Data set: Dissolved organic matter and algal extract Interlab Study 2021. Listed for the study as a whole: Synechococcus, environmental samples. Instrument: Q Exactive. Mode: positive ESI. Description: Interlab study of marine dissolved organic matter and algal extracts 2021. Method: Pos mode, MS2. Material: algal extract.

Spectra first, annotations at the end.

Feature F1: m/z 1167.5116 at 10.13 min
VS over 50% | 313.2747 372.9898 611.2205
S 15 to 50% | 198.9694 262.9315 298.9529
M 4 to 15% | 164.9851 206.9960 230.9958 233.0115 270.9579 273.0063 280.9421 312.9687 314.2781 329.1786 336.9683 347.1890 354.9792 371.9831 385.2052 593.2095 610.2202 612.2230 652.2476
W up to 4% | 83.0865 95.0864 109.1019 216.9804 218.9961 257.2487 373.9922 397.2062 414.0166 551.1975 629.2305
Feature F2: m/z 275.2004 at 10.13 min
VS over 50% | 161.0967 [C11H13O+]
S 15 to 50% | 57.0710 [C4H9+] 203.1074 [C13H15O2+ (loss of C5H12)] 217.1594 [C15H21O+ (loss of C3H6O)] 220.1339 234.1860 259.1701 [C17H23O2+ (loss of CH4)] 275.2012 [C18H27O2+ precursor]
M 4 to 15% | 93.0708 [C7H9+] 95.0865 [C7H11+] 105.0707 [C8H9+] 107.0863 [C8H11+] 109.1020 [C8H13+] 119.0862 [C9H11+] 121.1019 131.0860 [C10H11+] 133.1017 145.1018 [C11H13+] 147.1174 [C11H15+] 149.0965 [C10H13O+] 157.1017 [C12H13+] 159.0812 [C11H11O+] 159.1174 [C12H15+] 171.1173 [C13H15+] 173.1330 [C13H17+] 175.1124 [C12H15O+] 177.1281 [C12H17O+ (loss of C6H10O)] 183.1172 189.1284 [C13H17O+ (loss of C5H10O)] 189.1645 [C14H21+ (loss of C4H6O2)] 199.1489 [C15H19+ (loss of C3H8O2)] 201.1282 [C14H17O+ (loss of C4H10O)] 213.1644 [C16H21+ (loss of C2H6O2)] 218.1184 231.1752 [C16H23O+ (loss of C2H4O)] 233.1909 [C16H25O+ (loss of C2H2O)]
Feature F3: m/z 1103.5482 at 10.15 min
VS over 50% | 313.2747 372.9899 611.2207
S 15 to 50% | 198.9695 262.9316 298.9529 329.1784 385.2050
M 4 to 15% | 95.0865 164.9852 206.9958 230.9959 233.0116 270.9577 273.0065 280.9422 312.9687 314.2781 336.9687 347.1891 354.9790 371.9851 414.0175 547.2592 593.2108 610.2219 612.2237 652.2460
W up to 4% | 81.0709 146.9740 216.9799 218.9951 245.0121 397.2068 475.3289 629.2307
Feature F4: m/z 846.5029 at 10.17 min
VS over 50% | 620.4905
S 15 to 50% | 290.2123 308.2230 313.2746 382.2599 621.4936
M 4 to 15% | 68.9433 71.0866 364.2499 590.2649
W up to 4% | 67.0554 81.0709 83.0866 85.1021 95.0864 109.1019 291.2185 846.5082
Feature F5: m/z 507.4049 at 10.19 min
VS over 50% | 57.0710 [C4H9+] 67.0553 [C5H7+] 71.0866 [C5H11+] 81.0709 [C6H9+] 95.0864 [C7H11+] 507.4080 [C31H55O5+ precursor]
S 15 to 50% | 55.0554 [C4H7+] 69.0710 [C5H9+] 79.0553 [C6H7+] 83.0865 [C6H11+] 85.1021 [C6H13+] 91.0551 [C7H7+] 93.0708 [C7H9+] 97.0657 [C6H9O+] 97.1020 [C7H13+] 107.0863 [C8H11+] 109.1020 [C8H13+] 121.1019 123.1175 133.1017 135.1174 149.1331 [C11H17+] 159.1174 [C12H15+]
M 4 to 15% | 85.0658 [C5H9O+] 95.0501 [C6H7O+] 99.0448 [C5H7O2+] 105.0707 [C8H9+] 109.0657 [C7H9O+] 111.0813 [C7H11O+] 117.0708 [C9H9+] 119.0862 [C9H11+] 123.0812 125.0968 131.0863 [C10H11+] 195.1385 [C12H19O2+] 239.2374
Feature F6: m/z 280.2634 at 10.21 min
VS over 50% | 81.0709 [C6H9+] 95.0864 [C7H11+] 109.1020 [C8H13+]
S 15 to 50% | 55.0554 [C4H7+] 57.0710 [C4H9+] 67.0553 [C5H7+] 69.0710 [C5H9+] 71.0866 [C5H11+] 83.0866 [C6H11+] 93.0708 [C7H9+] 97.1021 [C7H13+] 107.0864 [C8H11+] 119.0862 [C9H11+] 121.1019 123.0811 123.1175 133.1017 135.0810 [C9H11O+] 135.1173 263.2377 [C18H31O+ (loss of NH3)]
M 4 to 15% | 69.0346 [C4H5O+] 79.0553 [C6H7+] 97.0657 [C6H9O+] 105.0708 [C8H9+] 109.0656 [C7H9O+] 111.0812 [C7H11O+] 117.0553 125.0967 137.0966 137.1330 [C10H17+] 147.1174 [C11H15+] 149.0239 149.1330 [C11H17+] 234.1861 245.2272 [C18H29+ (loss of H2O + NH3)] 280.2622 [C18H34NO+ precursor]
Feature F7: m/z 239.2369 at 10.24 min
VS over 50% | 57.0710 [C4H9+] 71.0866 [C5H11+] 95.0864 [C7H11+]
S 15 to 50% | 67.0553 [C5H7+] 69.0710 [C5H9+] 81.0709 [C6H9+] 83.0865 [C6H11+] 85.1022 [C6H13+] 109.1020 [C8H13+] 123.0811 207.1387
M 4 to 15% | 55.0554 [C4H7+] 85.0658 [C5H9O+] 93.0708 [C7H9+] 97.1020 [C7H13+] 109.0655 113.0605 121.1019 123.1174 179.1072
W up to 4% | 58.0744 79.0553 96.0897 97.0656 99.0813 107.0863 111.0449 111.0812 119.0862 125.0967 133.1015 137.0967 137.1329 161.1330 163.1125 181.0866
Feature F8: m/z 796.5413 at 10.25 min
VS over 50% | 89.0607 [C4H9O2+] 133.0865
S 15 to 50% | 57.0710 [C4H9+] 87.0451 [C4H7O2+] 121.0655 [C8H9O+] 177.1130 [C8H17O4+] 233.1908 [C16H25O+] 277.2172 [C18H29O2+]
M 4 to 15% | 67.0554 [C5H7+] 73.0659 [C4H9O+] 81.0710 [C6H9+] 95.0865 [C7H11+] 107.0862 [C8H11+] 109.1021 [C8H13+] 119.0863 [C9H11+] 131.0707 [C6H11O3+] 147.0811 [C10H11O+] 149.0968 [C10H13O+] 163.1124 [C11H15O+] 165.0916 [C10H13O2+] 175.0974 [C8H15O4+] 313.2747 [C19H37O3+] 321.2440 [C20H33O3+] 779.5218 [C40H75O14+ (loss of NH3)] 796.5507 [C40H78NO14+ precursor]
W up to 4% | 69.0710 71.0866 83.0866 93.0709 107.0712 121.1019 135.0810 135.1173 191.1076 193.1234 259.2063
Feature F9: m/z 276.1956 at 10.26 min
VS over 50% | 161.0966 [C11H13O+]
S 15 to 50% | 57.0710 [C4H9+] 81.0709 [C6H9+] 93.0708 [C7H9+] 95.0864 [C7H11+] 107.0863 [C8H11+] 119.0862 [C9H11+] 121.1018 133.1017 135.1173 147.1174 [C11H15+] 159.1174 [C12H15+] 191.1436 [C13H19O+ (loss of C4H7NO)] 203.1072 [C13H15O2+ (loss of C4H11N)] 217.1594 [C15H21O+ (loss of C2H5NO)] 220.1341 [C13H18NO2+ (loss of C4H8)] 234.1859 [C15H24NO+ (loss of C2H2O)] 259.1701 [C17H23O2+ (loss of NH3)] 276.1977 [C17H26NO2+ precursor]
M 4 to 15% | 67.0553 [C5H7+] 69.0710 [C5H9+] 79.0552 [C6H7+] 91.0551 [C7H7+] 105.0707 [C8H9+] 109.1019 [C8H13+] 111.0811 [C7H11O+] 123.0810 145.1015 [C11H13+] 149.0966 [C10H13O+] 149.1330 [C11H17+] 162.1000 173.1330 [C13H17+] 175.1124 [C12H15O+] 177.1278 [C12H17O+ (loss of C5H9NO)] 231.1749 258.2227
Feature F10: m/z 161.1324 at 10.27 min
VS over 50% | 91.0551 [C7H7+ (loss of C5H10)] 119.0861 [C9H11+ (loss of C3H6)] 161.1329 [C12H17+ precursor]
S 15 to 50% | 105.0706 [C8H9+ (loss of C4H8)] 133.1016
M 4 to 15% | 120.0894
W up to 4% | 53.0033 92.0584 106.0739 134.1049
Feature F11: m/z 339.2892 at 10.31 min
VS over 50% | 69.0710 [C5H9+] 81.0709 [C6H9+] 83.0865 [C6H11+] 95.0864 [C7H11+] 97.1020 [C7H13+] 109.1020 [C8H13+] 339.2903 [C21H39O3+ precursor]
S 15 to 50% | 55.0554 [C4H7+] 57.0346 [C3H5O+] 57.0710 [C4H9+] 67.0553 [C5H7+] 71.0866 [C5H11+] 79.0552 [C6H7+] 93.0708 [C7H9+] 97.0657 [C6H9O+] 107.0863 [C8H11+] 111.0812 [C7H11O+] 111.1176 [C8H15+] 121.1019 123.0810 123.1174 135.1173 149.1331 [C11H17+] 265.2534 [C18H33O+ (loss of C3H6O2)]
M 4 to 15% | 71.0502 [C4H7O+] 85.0658 [C5H9O+] 85.1022 [C6H13+] 109.0655 [C7H9O+] 113.0603 [C6H9O2+] 119.0862 [C9H11+] 125.0966 137.0967 139.1122 [C9H15O+] 220.1699 247.2424 289.1808
Feature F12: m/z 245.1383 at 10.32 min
VS over 50% | 97.1021 [C7H13+] 125.0967 189.1128 [C9H17O4+ (loss of C3H4O)] 245.1387 [C12H21O5+ precursor]
S 15 to 50% | 55.0554 [C4H7+] 57.0346 [C3H5O+] 83.0865 [C6H11+] 107.0863 [C8H11+]
M 4 to 15% | 67.0553 [C5H7+] 69.0346 [C4H5O+] 69.0709 [C5H9+] 79.0553 [C6H7+] 81.0709 [C6H9+] 93.0709 [C7H9+] 95.0865 98.1053 101.0605 109.1020 [C8H13+] 111.0812 [C7H11O+] 126.1001 135.0810 [C9H11O+] 143.1072 153.0916 [C9H13O2+ (loss of C3H8O3)] 157.0865 170.1183 171.1021 [C9H15O3+ (loss of C3H6O2)] 175.0972 [C8H15O4+ (loss of C4H6O)] 190.1160 227.1281
W up to 4% | 55.0190 83.0501 97.0658 121.1019 133.1018 139.0757 171.1178

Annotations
F1 (1167.5116): Unknown.
F2 (275.2004): The ion is C18H27O2+.
F3 (1103.5482): Unknown.
F4 (846.5029): No annotation.
F5 (507.4049): Ion formula probably C31H55O5+.
F6 (280.2634): The ion is C18H34NO+.
F7 (239.2369): The ion is C16H31O+.
F8 (796.5413): Likely formula C40H74O14 ([M+NH4]+, ion C40H78NO14+). Likely class: Benzene and substituted derivatives.
Chance of each structure for C40H74O14 [M+NH4]+: 0.48 Triton X-100.13, CC(C)(C)CC(C)(C)c1ccc(OCCOCCOCCOCCOCCOCCOCCOCCOCCOCCOCCOCCOCCO)cc1 | 0.15 CCCCCCCCc1ccc(OCCOCCOCCOCCOCCOCCOCCOCCOCCOCCOCCOCCOCCO)cc1 | 0.37 other
F9 (276.1956): Ion formula probably C17H26NO2+.
F10 (161.1324): The ion is C12H17+.
F11 (339.2892): The ion is C21H39O3+.
F12 (245.1383): Level 3: related to the [M+H]+ ion of Diethyl 2-methyl-3-oxosuccinate, CCOC(=O)C(=O)C(C)C(=O)OCC, with +C3H6 (+42.0470 Da). (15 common, 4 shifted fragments) Likely C12H20O5, observed as [M+H]+. Treat the relationship as a lead only.
